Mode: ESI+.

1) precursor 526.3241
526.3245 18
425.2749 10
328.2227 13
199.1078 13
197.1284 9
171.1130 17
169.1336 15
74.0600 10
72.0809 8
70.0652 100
Likely formula C25H43N5O7 ([M+H]+, ion C25H44N5O7+). Likely class: Polypeptides. Confidence 1.00. tR 4.1 min.
Peaks:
- 70.0652 = C4H8N+
- 72.0809 = C4H10N+
- 74.0600 = C3H8NO+
- 169.1336 = C9H17N2O+
- 171.1130 = C8H15N2O2+
- 197.1284 = C10H17N2O2+
- 199.1078 = C9H15N2O3+
- 328.2227 = C16H30N3O4+
- 425.2749 = C21H37N4O5+
- 526.3245 = precursor

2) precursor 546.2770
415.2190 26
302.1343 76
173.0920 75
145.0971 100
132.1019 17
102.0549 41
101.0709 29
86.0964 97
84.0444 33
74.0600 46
Likely formula C23H39N5O10 ([M+H]+, ion C23H40N5O10+). Likely class: Carboxylic acids and derivatives. Confidence 0.97. tR 4.1 min.
Peaks:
- 74.0600 = C3H8NO+
- 84.0444 = C4H6NO+
- 86.0964 = C5H12N+
- 101.0709 = C4H9N2O+
- 102.0549 = C4H8NO2+
- 132.1019 = C6H14NO2+
- 145.0971 = C6H13N2O2+
- 173.0920 = C7H13N2O3+
- 302.1343 = C12H20N3O6+
- 415.2190 = C18H31N4O7+

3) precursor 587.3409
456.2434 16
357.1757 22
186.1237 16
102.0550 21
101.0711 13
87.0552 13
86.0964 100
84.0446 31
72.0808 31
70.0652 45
Likely formula C26H46N6O9 ([M+H]+, ion C26H47N6O9+). Confidence 0.98. tR 4.1 min.
Peaks:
- 70.0652 = C4H8N+
- 72.0808 = C4H10N+
- 84.0446 = C4H6NO+
- 86.0964 = C5H12N+
- 87.0552 = C3H7N2O+
- 101.0711 = C4H9N2O+
- 102.0550 = C4H8NO2+
- 186.1237 = C8H16N3O2+
- 357.1757 = C15H25N4O6+

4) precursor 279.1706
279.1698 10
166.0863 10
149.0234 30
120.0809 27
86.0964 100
Likely formula C15H22N2O3 ([M+H]+, ion C15H23N2O3+). Likely class: Carboxylic acids and derivatives. Confidence 1.00. tR 4.1 min.
Candidates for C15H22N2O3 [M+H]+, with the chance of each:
- 17% H-Ile-Phe, CCC(C)C(N)C(=O)NC(Cc1ccccc1)C(=O)O
- 6% H-Leu-Phe-OH, CC(C)CC(N)C(=O)NC(Cc1ccccc1)C(=O)O
- 77% other
Peaks:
- 86.0964 = C5H12N+
- 120.0809 = C8H10N+
- 149.0234 = C8H5O3+
- 166.0863 = C9H12NO2+
- 279.1698 = precursor

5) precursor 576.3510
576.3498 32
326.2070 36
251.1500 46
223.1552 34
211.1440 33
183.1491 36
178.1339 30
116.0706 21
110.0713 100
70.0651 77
Likely formula C28H45N7O6 ([M+H]+, ion C28H46N7O6+). Likely class: Polypeptides. Confidence 0.98. tR 4.0 min.
Candidates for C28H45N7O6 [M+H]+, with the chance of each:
- 30% CC(C)CC(NC(=O)C1CCCN1C(=O)C(CC(C)C)NC(=O)C(N)Cc1cnc[nH]1)C(=O)N1CCCC1C(=O)O
- 4% CC(C)CC(N)C(=O)NC(Cc1cnc[nH]1)C(=O)N1CCCC1C(=O)NC(CC(C)C)C(=O)N1CCCC1C(=O)O (in silico)
- 66% other
Peaks:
- 70.0651 = C4H8N+
- 110.0713 = C5H8N3+
- 116.0706 = C5H10NO2+
- 178.1339 = C10H16N3+
- 183.1491 = C10H19N2O+
- 211.1440 = C11H19N2O2+
- 223.1552 = C11H19N4O+
- 326.2070 = C16H28N3O4+
- 576.3498 = precursor

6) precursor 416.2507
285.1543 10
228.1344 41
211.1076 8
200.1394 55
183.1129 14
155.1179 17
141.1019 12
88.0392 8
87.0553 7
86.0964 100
Likely formula C18H33N5O6 ([M+H]+, ion C18H34N5O6+). Likely class: Polypeptides. Confidence 0.99. tR 4.1 min.
Peaks:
- 86.0964 = C5H12N+
- 87.0553 = C3H7N2O+
- 88.0392 = C3H6NO2+
- 141.1019 = C7H13N2O+
- 155.1179 = C8H15N2O+
- 183.1129 = C9H15N2O2+
- 200.1394 = C9H18N3O2+
- 211.1076 = C10H15N2O3+
- 228.1344 = C10H18N3O3+

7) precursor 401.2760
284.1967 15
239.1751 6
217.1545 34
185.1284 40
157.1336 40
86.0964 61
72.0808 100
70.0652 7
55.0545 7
Likely formula C19H36N4O5 ([M+H]+, ion C19H37N4O5+). Likely class: Polypeptides. Confidence 1.00. tR 4.1 min.
Candidates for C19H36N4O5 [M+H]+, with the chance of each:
- 29% CCC(C)C(NC(=O)C(C)N)C(=O)NC(C(=O)NC(C(=O)O)C(C)C)C(C)C
- 3% CC(C)CC(NC(=O)C(C)N)C(=O)NC(C(=O)NC(C(=O)O)C(C)C)C(C)C (in silico)
- 68% other
Peaks:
- 55.0545 = C4H7+
- 70.0652 = C4H8N+
- 72.0808 = C4H10N+
- 86.0964 = C5H12N+
- 157.1336 = C8H17N2O+
- 185.1284 = C9H17N2O2+
- 217.1545 = C10H21N2O3+
- 239.1751 = C13H23N2O2+
- 284.1967 = C14H26N3O3+

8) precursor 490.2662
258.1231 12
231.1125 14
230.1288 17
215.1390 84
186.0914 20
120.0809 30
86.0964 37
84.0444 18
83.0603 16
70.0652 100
Likely formula C24H35N5O6 ([M+H]+, ion C24H36N5O6+). Likely class: Polypeptides. Confidence 1.00. tR 4.1 min.
Candidates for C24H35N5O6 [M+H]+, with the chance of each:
- 22% CC(C)C(NC(=O)C1CCCN1C(=O)C(Cc1ccccc1)NC(=O)C(N)CCC(N)=O)C(=O)O (in silico)
- 78% other
Peaks:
- 70.0652 = C4H8N+
- 83.0603 = C4H7N2+
- 84.0444 = C4H6NO+
- 86.0964 = C5H12N+
- 120.0809 = C8H10N+
- 186.0914 = C12H12NO+
- 215.1390 = C10H19N2O3+
- 230.1288 = C13H16N3O+
- 231.1125 = C13H15N2O2+
- 258.1231 = C14H16N3O2+

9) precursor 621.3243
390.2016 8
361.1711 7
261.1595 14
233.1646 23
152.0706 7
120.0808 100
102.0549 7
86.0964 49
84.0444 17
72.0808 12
Likely formula C29H44N6O9 ([M+H]+, ion C29H45N6O9+). Likely class: Carboxylic acids and derivatives. Confidence 0.99. tR 4.0 min.
Candidates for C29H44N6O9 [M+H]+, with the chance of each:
- 17% CC(C)CC(NC(=O)C(N)Cc1ccccc1)C(=O)NC(CCC(=O)O)C(=O)NC(CC(N)=O)C(=O)NC(C(=O)O)C(C)C (in silico)
- 83% other
Peaks:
- 72.0808 = C4H10N+
- 84.0444 = C4H6NO+
- 86.0964 = C5H12N+
- 102.0549 = C4H8NO2+
- 120.0808 = C8H10N+
- 152.0706 = C8H10NO2+
- 233.1646 = C14H21N2O+
- 261.1595 = C15H21N2O2+
- 361.1711 = C14H25N4O7+
- 390.2016 = C20H28N3O5+

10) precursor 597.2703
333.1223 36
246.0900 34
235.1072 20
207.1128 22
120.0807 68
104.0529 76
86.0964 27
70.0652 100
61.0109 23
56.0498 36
Likely formula C26H40N6O8S ([M+H]+, ion C26H41N6O8S+). Likely class: Carboxylic acids and derivatives. Confidence 0.98. tR 4.1 min.
Candidates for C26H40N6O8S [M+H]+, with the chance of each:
- 19% CSCCC(N)C(=O)NC(CC(N)=O)C(=O)NC(CO)C(=O)NC(Cc1ccccc1)C(=O)NC(C(=O)O)C(C)C (in silico)
- 81% other
Peaks:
- 56.0498 = C3H6N+
- 61.0109 = C2H5S+
- 70.0652 = C4H8N+
- 86.0964 = C5H12N+
- 104.0529 = C4H10NS+
- 120.0807 = C8H10N+
- 207.1128 = C11H15N2O2+
- 235.1072 = C12H15N2O3+
- 333.1223 = C12H21N4O5S+

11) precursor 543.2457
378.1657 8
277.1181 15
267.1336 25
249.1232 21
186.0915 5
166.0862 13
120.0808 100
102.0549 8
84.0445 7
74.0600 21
Likely formula C27H34N4O8 ([M+H]+, ion C27H35N4O8+). Confidence 1.00. tR 4.1 min.
Candidates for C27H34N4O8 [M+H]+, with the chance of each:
- 20% CC(O)C(NC(=O)C(CCC(=O)O)NC(=O)C(N)Cc1ccccc1)C(=O)NC(Cc1ccccc1)C(=O)O (in silico)
- 80% other
Peaks:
- 74.0600 = C3H8NO+
- 84.0445 = C4H6NO+
- 102.0549 = C4H8NO2+
- 120.0808 = C8H10N+
- 166.0862 = C9H12NO2+
- 186.0915 = C12H12NO+
- 249.1232 = C13H17N2O3+
- 267.1336 = C13H19N2O4+
- 277.1181 = C14H17N2O4+
- 378.1657 = C18H24N3O6+

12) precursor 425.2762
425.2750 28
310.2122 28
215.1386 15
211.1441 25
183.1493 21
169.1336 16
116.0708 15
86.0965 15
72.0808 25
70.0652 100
Likely formula C21H36N4O5 ([M+H]+, ion C21H37N4O5+). Confidence 0.99. tR 4.1 min.
Candidates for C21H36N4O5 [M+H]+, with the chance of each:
- 11% CC(C)CC(N)C(=O)N1CCCC1C(=O)NC(C(=O)N1CCCC1C(=O)O)C(C)C (in silico)
- 3% CCC(C)C(N)C(=O)N1CCCC1C(=O)NC(C(=O)N1CCCC1C(=O)O)C(C)C (in silico)
- 86% other
Peaks:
- 70.0652 = C4H8N+
- 72.0808 = C4H10N+
- 86.0965 = C5H12N+
- 116.0708 = C5H10NO2+
- 169.1336 = C9H17N2O+
- 183.1493 = C10H19N2O+
- 211.1441 = C11H19N2O2+
- 215.1386 = C10H19N2O3+
- 310.2122 = C16H28N3O3+
- 425.2750 = precursor

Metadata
Sample origin: Homo sapiens
Acquired on: Q Exactive
Treatment: after Trikafta
Clinical group: cystic fibrosis
Study: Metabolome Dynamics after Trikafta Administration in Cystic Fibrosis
